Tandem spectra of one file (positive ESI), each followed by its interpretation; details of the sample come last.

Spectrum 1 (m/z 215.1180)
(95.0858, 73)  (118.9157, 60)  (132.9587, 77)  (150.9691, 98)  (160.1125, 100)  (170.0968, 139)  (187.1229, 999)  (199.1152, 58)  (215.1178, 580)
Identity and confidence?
Composition C13H15N2O+; not identified further. tR 431 s.
Peak formulas, by exact mass: m/z 215.1178 C13H15N2O+ (precursor); m/z 187.1229 C12H15N2+ (CO lost); m/z 170.0968 C12H12N+ (CH3NO lost); m/z 160.1125 C11H14N+ (C2HNO lost); m/z 95.0858 C7H11+

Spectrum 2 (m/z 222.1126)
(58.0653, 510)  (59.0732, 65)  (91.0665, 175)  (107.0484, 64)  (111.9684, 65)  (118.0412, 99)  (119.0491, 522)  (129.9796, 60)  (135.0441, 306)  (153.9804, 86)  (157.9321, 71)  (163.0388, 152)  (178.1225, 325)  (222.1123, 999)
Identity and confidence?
Composition C12H16NO3+; not identified further. tR 463 s.
Peak formulas, by exact mass: m/z 222.1123 C12H16NO3+ (precursor); m/z 178.1225 C11H16NO+ (CO2 lost); m/z 163.0388 C9H7O3+ (C3H9N lost); m/z 135.0441 C8H7O2+ (C4H9NO lost); m/z 119.0491 C8H7O+; m/z 118.0412 C8H6O+•; m/z 107.0484 C7H7O+; m/z 58.0653 C3H8N+

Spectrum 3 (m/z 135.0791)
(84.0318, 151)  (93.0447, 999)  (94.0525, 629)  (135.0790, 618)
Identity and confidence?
Not annotated. tR 555 s.

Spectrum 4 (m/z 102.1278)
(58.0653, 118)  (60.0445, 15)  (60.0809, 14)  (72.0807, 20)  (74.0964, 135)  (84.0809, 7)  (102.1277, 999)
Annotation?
Composition C6H16N+; not identified further. Class: Organonitrogen compounds. tR 552 s.
Peak formulas, by exact mass: m/z 102.1277 C6H16N+ (precursor); m/z 74.0964 C4H12N+ (C2H4 lost); m/z 72.0807 C4H10N+ (C2H6 lost); m/z 60.0809 C3H10N+ (C3H6 lost); m/z 58.0653 C3H8N+ (C3H8 lost)

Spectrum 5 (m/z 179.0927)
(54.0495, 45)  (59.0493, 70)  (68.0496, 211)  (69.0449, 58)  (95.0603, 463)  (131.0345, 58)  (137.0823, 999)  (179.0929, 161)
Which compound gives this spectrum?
Composition C8H11N4O+; not identified further. tR 553 s.
Peak formulas, by exact mass: m/z 179.0929 C8H11N4O+ (precursor); m/z 137.0823 C6H9N4+ (C2H2O lost); m/z 95.0603 C5H7N2+ (C3H4N2O lost); m/z 69.0449 C3H5N2+; m/z 68.0496 C4H6N+; m/z 59.0493 C3H7O+

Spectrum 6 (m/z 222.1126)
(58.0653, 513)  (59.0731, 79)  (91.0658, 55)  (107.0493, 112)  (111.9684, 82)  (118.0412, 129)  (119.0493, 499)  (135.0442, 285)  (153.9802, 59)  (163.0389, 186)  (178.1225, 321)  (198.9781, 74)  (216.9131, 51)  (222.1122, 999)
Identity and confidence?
Composition C12H16NO3+; not identified further. tR 443 s.
Peak formulas, by exact mass: m/z 222.1122 C12H16NO3+ (precursor); m/z 178.1225 C11H16NO+ (CO2 lost); m/z 163.0389 C9H7O3+ (C3H9N lost); m/z 135.0442 C8H7O2+ (C4H9NO lost); m/z 119.0493 C8H7O+; m/z 118.0412 C8H6O+•; m/z 107.0493 C7H7O+; m/z 58.0653 C3H8N+

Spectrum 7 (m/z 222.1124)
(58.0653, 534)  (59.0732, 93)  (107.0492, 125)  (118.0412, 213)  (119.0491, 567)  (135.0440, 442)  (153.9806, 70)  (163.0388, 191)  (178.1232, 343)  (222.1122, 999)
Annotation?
Composition C12H16NO3+; not identified further. tR 398 s.
Peak formulas, by exact mass: m/z 222.1122 C12H16NO3+ (precursor); m/z 178.1232 C11H16NO+ (CO2 lost); m/z 163.0388 C9H7O3+ (C3H9N lost); m/z 135.0440 C8H7O2+ (C4H9NO lost); m/z 119.0491 C8H7O+; m/z 118.0412 C8H6O+•; m/z 107.0492 C7H7O+; m/z 58.0653 C3H8N+

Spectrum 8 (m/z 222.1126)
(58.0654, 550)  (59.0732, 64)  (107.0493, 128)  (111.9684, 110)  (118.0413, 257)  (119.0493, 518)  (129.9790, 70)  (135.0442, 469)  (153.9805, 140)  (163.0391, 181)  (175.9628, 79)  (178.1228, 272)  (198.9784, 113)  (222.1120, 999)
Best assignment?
Composition C12H16NO3+; not identified further. tR 451 s.
Peak formulas, by exact mass: m/z 222.1120 C12H16NO3+ (precursor); m/z 178.1228 C11H16NO+ (CO2 lost); m/z 163.0391 C9H7O3+ (C3H9N lost); m/z 135.0442 C8H7O2+ (C4H9NO lost); m/z 119.0493 C8H7O+; m/z 118.0413 C8H6O+•; m/z 107.0493 C7H7O+; m/z 58.0654 C3H8N+

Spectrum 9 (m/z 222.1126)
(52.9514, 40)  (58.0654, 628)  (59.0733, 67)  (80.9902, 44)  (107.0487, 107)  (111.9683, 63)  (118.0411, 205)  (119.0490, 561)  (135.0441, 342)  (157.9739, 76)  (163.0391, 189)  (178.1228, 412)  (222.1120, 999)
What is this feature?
Composition C12H16NO3+; not identified further. tR 411 s.
Peak formulas, by exact mass: m/z 222.1120 C12H16NO3+ (precursor); m/z 178.1228 C11H16NO+ (CO2 lost); m/z 163.0391 C9H7O3+ (C3H9N lost); m/z 135.0441 C8H7O2+ (C4H9NO lost); m/z 119.0490 C8H7O+; m/z 118.0411 C8H6O+•; m/z 107.0487 C7H7O+; m/z 58.0654 C3H8N+

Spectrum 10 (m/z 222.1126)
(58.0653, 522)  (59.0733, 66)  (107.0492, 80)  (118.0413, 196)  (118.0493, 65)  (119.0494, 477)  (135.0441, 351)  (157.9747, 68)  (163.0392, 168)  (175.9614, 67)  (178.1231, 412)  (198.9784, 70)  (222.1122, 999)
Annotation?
Composition C12H16NO3+; not identified further. tR 402 s.
Peak formulas, by exact mass: m/z 222.1122 C12H16NO3+ (precursor); m/z 178.1231 C11H16NO+ (CO2 lost); m/z 163.0392 C9H7O3+ (C3H9N lost); m/z 135.0441 C8H7O2+ (C4H9NO lost); m/z 119.0494 C8H7O+; m/z 118.0493 C4H8NO3+; m/z 118.0413 C8H6O+•; m/z 107.0492 C7H7O+; m/z 58.0653 C3H8N+

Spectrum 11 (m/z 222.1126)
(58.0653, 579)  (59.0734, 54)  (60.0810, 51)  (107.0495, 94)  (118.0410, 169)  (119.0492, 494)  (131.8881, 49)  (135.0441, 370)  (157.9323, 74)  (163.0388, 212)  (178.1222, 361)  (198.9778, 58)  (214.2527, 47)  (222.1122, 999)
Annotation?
Composition C12H16NO3+; not identified further. tR 427 s.
Peak formulas, by exact mass: m/z 222.1122 C12H16NO3+ (precursor); m/z 178.1222 C11H16NO+ (CO2 lost); m/z 163.0388 C9H7O3+ (C3H9N lost); m/z 135.0441 C8H7O2+ (C4H9NO lost); m/z 119.0492 C8H7O+; m/z 118.0410 C8H6O+•; m/z 107.0495 C7H7O+; m/z 60.0810 C3H10N+; m/z 58.0653 C3H8N+

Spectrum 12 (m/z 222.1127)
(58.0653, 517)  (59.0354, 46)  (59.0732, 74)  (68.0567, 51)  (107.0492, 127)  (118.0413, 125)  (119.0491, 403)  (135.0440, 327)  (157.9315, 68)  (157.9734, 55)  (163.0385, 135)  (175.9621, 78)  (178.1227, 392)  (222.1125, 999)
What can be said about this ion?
Composition C12H16NO3+; not identified further. tR 470 s.
Peak formulas, by exact mass: m/z 222.1125 C12H16NO3+ (precursor); m/z 178.1227 C11H16NO+ (CO2 lost); m/z 163.0385 C9H7O3+ (C3H9N lost); m/z 135.0440 C8H7O2+ (C4H9NO lost); m/z 119.0491 C8H7O+; m/z 118.0413 C8H6O+•; m/z 107.0492 C7H7O+; m/z 58.0653 C3H8N+

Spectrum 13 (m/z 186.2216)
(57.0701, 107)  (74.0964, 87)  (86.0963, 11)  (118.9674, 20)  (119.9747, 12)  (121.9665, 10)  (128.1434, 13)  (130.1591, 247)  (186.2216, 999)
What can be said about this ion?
Composition C12H28N+; not identified further. Class: Organonitrogen compounds. tR 555 s.
Peak formulas, by exact mass: m/z 186.2216 C12H28N+ (precursor); m/z 130.1591 C8H20N+ (C4H8 lost); m/z 128.1434 C8H18N+ (C4H10 lost); m/z 86.0963 C5H12N+; m/z 74.0964 C4H12N+; m/z 57.0701 C4H9+

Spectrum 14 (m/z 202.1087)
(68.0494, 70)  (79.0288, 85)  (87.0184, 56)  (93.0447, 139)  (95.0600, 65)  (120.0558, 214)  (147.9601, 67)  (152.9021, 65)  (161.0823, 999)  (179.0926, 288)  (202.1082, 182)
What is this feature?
Composition C10H12N5+; not identified further. tR 556 s.
Peak formulas, by exact mass: m/z 202.1082 C10H12N5+ (precursor); m/z 161.0823 C8H9N4+ (C2H3N lost); m/z 120.0558 C6H6N3+ (C4H6N2 lost); m/z 95.0600 C5H7N2+; m/z 93.0447 C5H5N2+; m/z 79.0288 C4H3N2+; m/z 68.0494 C4H6N+

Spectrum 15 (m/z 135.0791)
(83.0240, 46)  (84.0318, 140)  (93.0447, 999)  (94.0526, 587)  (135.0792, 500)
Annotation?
No annotation. tR 547 s.

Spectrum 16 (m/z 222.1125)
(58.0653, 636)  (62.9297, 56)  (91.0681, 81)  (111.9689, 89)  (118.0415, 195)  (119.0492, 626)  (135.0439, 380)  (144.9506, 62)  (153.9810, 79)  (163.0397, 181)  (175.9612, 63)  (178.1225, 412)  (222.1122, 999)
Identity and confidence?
Composition C12H16NO3+; not identified further. tR 435 s.
Peak formulas, by exact mass: m/z 222.1122 C12H16NO3+ (precursor); m/z 178.1225 C11H16NO+ (CO2 lost); m/z 163.0397 C9H7O3+ (C3H9N lost); m/z 135.0439 C8H7O2+ (C4H9NO lost); m/z 119.0492 C8H7O+; m/z 118.0415 C8H6O+•; m/z 58.0653 C3H8N+

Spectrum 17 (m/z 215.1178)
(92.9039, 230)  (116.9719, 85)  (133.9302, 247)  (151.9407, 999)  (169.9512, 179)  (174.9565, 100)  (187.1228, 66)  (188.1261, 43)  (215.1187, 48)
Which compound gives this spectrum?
No annotation. tR 521 s.

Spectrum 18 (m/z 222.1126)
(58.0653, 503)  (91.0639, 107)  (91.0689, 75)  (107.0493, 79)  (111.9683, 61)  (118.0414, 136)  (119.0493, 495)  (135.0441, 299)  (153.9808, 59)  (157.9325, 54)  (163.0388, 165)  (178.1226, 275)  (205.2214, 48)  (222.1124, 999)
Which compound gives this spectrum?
Composition C12H16NO3+; not identified further. tR 439 s.
Peak formulas, by exact mass: m/z 222.1124 C12H16NO3+ (precursor); m/z 178.1226 C11H16NO+ (CO2 lost); m/z 163.0388 C9H7O3+ (C3H9N lost); m/z 135.0441 C8H7O2+ (C4H9NO lost); m/z 119.0493 C8H7O+; m/z 118.0414 C8H6O+•; m/z 107.0493 C7H7O+; m/z 58.0653 C3H8N+

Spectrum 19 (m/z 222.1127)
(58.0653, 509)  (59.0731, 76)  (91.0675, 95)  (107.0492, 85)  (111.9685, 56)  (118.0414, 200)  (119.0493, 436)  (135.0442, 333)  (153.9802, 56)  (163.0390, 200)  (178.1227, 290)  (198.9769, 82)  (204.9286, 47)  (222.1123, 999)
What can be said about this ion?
Composition C12H16NO3+; not identified further. tR 420 s.
Peak formulas, by exact mass: m/z 222.1123 C12H16NO3+ (precursor); m/z 178.1227 C11H16NO+ (CO2 lost); m/z 163.0390 C9H7O3+ (C3H9N lost); m/z 135.0442 C8H7O2+ (C4H9NO lost); m/z 119.0493 C8H7O+; m/z 118.0414 C8H6O+•; m/z 107.0492 C7H7O+; m/z 58.0653 C3H8N+

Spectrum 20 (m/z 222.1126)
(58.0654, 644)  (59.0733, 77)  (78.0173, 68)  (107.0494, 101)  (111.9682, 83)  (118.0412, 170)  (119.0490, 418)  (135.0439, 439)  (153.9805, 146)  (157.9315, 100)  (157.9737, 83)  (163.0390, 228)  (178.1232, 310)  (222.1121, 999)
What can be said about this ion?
Composition C12H16NO3+; not identified further. tR 455 s.
Peak formulas, by exact mass: m/z 222.1121 C12H16NO3+ (precursor); m/z 178.1232 C11H16NO+ (CO2 lost); m/z 163.0390 C9H7O3+ (C3H9N lost); m/z 135.0439 C8H7O2+ (C4H9NO lost); m/z 119.0490 C8H7O+; m/z 118.0412 C8H6O+•; m/z 107.0494 C7H7O+; m/z 58.0654 C3H8N+

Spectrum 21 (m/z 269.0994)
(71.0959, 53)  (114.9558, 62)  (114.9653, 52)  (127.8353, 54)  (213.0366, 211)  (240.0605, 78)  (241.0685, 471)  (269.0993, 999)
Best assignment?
[M+H]+ of C17H16OS: 2,4-Diethyl-thioxanthen-9-one, CCc1cc(CC)c2sc3ccccc3c(=O)c2c1. Class: Benzothiophenes. tR 501 s.
Ranked candidates for C17H16OS [M+H]+: 2,4-Diethyl-thioxanthen-9-one, CCc1cc(CC)c2sc3ccccc3c(=O)c2c1 (0.91); none of these (0.09)
Peak formulas, by exact mass: m/z 269.0993 C17H17OS+ (precursor); m/z 241.0685 C15H13OS+ (C2H4 lost); m/z 240.0605 C15H12OS+•; m/z 213.0366 C13H9OS+ (C4H8 lost)

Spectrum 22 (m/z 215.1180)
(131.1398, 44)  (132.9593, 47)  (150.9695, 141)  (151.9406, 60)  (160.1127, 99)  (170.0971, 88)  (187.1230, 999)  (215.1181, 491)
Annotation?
Composition C13H15N2O+; not identified further. tR 424 s.
Peak formulas, by exact mass: m/z 215.1181 C13H15N2O+ (precursor); m/z 187.1230 C12H15N2+ (CO lost); m/z 170.0971 C12H12N+ (CH3NO lost); m/z 160.1127 C11H14N+ (C2HNO lost)

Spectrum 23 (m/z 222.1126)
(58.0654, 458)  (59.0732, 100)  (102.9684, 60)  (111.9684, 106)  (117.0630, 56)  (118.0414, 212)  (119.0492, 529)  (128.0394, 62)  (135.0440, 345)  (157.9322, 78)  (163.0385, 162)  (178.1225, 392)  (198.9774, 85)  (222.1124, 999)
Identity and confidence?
Composition C12H16NO3+; not identified further. tR 447 s.
Peak formulas, by exact mass: m/z 222.1124 C12H16NO3+ (precursor); m/z 178.1225 C11H16NO+ (CO2 lost); m/z 163.0385 C9H7O3+ (C3H9N lost); m/z 135.0440 C8H7O2+ (C4H9NO lost); m/z 119.0492 C8H7O+; m/z 118.0414 C8H6O+•; m/z 58.0654 C3H8N+

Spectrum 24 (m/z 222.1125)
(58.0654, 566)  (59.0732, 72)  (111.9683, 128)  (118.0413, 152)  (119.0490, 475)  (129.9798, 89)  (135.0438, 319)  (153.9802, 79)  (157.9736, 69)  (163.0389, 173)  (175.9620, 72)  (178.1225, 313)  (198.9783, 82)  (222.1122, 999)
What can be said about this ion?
Composition C12H16NO3+; not identified further. tR 467 s.
Peak formulas, by exact mass: m/z 222.1122 C12H16NO3+ (precursor); m/z 178.1225 C11H16NO+ (CO2 lost); m/z 163.0389 C9H7O3+ (C3H9N lost); m/z 135.0438 C8H7O2+ (C4H9NO lost); m/z 119.0490 C8H7O+; m/z 118.0413 C8H6O+•; m/z 58.0654 C3H8N+

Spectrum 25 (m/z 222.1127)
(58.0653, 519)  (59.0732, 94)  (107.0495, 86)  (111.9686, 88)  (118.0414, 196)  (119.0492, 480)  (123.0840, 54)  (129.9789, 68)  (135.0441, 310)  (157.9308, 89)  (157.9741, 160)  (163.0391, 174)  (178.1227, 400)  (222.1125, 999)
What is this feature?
Composition C12H16NO3+; not identified further. tR 406 s.
Peak formulas, by exact mass: m/z 222.1125 C12H16NO3+ (precursor); m/z 178.1227 C11H16NO+ (CO2 lost); m/z 163.0391 C9H7O3+ (C3H9N lost); m/z 135.0441 C8H7O2+ (C4H9NO lost); m/z 119.0492 C8H7O+; m/z 118.0414 C8H6O+•; m/z 107.0495 C7H7O+; m/z 58.0653 C3H8N+

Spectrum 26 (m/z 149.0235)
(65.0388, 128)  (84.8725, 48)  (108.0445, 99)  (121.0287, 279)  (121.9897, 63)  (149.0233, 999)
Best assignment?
Composition C8H5O3+; not identified further. tR 455 s.
Peak formulas, by exact mass: m/z 149.0233 C8H5O3+ (precursor); m/z 121.0287 C7H5O2+ (CO lost); m/z 65.0388 C5H5+ (C3O3 lost)

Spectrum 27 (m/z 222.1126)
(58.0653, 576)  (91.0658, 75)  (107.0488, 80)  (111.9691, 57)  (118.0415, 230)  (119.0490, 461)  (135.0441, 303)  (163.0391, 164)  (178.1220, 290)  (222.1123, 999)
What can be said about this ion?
Composition C12H16NO3+; not identified further. tR 416 s.
Peak formulas, by exact mass: m/z 222.1123 C12H16NO3+ (precursor); m/z 178.1220 C11H16NO+ (CO2 lost); m/z 163.0391 C9H7O3+ (C3H9N lost); m/z 135.0441 C8H7O2+ (C4H9NO lost); m/z 119.0490 C8H7O+; m/z 118.0415 C8H6O+•; m/z 107.0488 C7H7O+; m/z 58.0653 C3H8N+

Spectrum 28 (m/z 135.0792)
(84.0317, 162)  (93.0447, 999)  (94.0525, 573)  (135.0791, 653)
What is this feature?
No annotation. tR 551 s.

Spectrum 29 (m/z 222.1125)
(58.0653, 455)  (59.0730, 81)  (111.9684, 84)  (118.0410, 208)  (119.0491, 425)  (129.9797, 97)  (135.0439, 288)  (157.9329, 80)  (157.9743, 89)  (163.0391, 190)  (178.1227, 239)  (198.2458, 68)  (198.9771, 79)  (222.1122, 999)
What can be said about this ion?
Composition C12H16NO3+; not identified further. tR 483 s.
Peak formulas, by exact mass: m/z 222.1122 C12H16NO3+ (precursor); m/z 178.1227 C11H16NO+ (CO2 lost); m/z 163.0391 C9H7O3+ (C3H9N lost); m/z 135.0439 C8H7O2+ (C4H9NO lost); m/z 119.0491 C8H7O+; m/z 118.0410 C8H6O+•; m/z 58.0653 C3H8N+

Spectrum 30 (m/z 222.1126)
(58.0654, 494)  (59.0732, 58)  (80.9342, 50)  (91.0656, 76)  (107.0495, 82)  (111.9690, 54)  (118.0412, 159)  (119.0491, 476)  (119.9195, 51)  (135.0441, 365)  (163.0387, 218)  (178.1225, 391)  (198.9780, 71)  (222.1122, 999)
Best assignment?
Composition C12H16NO3+; not identified further. tR 431 s.
Peak formulas, by exact mass: m/z 222.1122 C12H16NO3+ (precursor); m/z 178.1225 C11H16NO+ (CO2 lost); m/z 163.0387 C9H7O3+ (C3H9N lost); m/z 135.0441 C8H7O2+ (C4H9NO lost); m/z 119.0491 C8H7O+; m/z 118.0412 C8H6O+•; m/z 107.0495 C7H7O+; m/z 58.0654 C3H8N+

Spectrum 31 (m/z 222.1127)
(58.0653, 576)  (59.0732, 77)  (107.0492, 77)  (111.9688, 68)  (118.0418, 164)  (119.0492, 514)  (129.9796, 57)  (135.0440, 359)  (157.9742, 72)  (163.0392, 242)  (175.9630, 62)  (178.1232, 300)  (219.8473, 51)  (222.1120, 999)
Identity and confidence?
Composition C12H16NO3+; not identified further. tR 423 s.
Peak formulas, by exact mass: m/z 222.1120 C12H16NO3+ (precursor); m/z 178.1232 C11H16NO+ (CO2 lost); m/z 163.0392 C9H7O3+ (C3H9N lost); m/z 135.0440 C8H7O2+ (C4H9NO lost); m/z 119.0492 C8H7O+; m/z 118.0418 C8H6O+•; m/z 107.0492 C7H7O+; m/z 58.0653 C3H8N+

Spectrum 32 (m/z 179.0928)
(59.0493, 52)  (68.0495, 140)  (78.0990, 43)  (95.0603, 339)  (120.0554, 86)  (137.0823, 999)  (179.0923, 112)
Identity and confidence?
C8H11N4O+; most likely C8H10N4O as [M+H]+. No structure assigned. tR 558 s.
Peak formulas, by exact mass: m/z 179.0923 C8H11N4O+ (precursor); m/z 137.0823 C6H9N4+ (C2H2O lost); m/z 120.0554 C6H6N3+ (C2H5NO lost); m/z 95.0603 C5H7N2+ (C3H4N2O lost); m/z 68.0495 C4H6N+; m/z 59.0493 C3H7O+

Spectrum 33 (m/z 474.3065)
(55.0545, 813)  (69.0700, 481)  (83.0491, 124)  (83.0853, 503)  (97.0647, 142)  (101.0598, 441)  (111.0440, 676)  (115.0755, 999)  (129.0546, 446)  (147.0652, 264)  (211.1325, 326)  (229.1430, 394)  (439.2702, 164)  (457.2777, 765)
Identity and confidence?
C24H44NO8+; most likely C24H40O8 as [M+NH4]+. No structure assigned. tR 446 s.
Ranked candidates for C24H40O8 [M+NH4]+: O=C1CCCCC(=O)OCCCCCCOC(=O)CCCCC(=O)OCCCCCCO1 (in silico) (0.20); none of these (0.80)
Peak formulas, by exact mass: m/z 439.2702 C24H39O7+ (H2O + NH3 lost); m/z 229.1430 C12H21O4+; m/z 211.1325 C12H19O3+; m/z 147.0652 C6H11O4+; m/z 129.0546 C6H9O3+; m/z 115.0755 C6H11O2+; m/z 111.0440 C6H7O2+; m/z 101.0598 C5H9O2+; m/z 97.0647 C6H9O+; m/z 83.0853 C6H11+; m/z 83.0491 C5H7O+; m/z 69.0700 C5H9+; m/z 55.0545 C4H7+

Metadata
Acquired on: Q Exactive
Sample: run type: blank
Dataset: BAAT knockout mouse metabolome
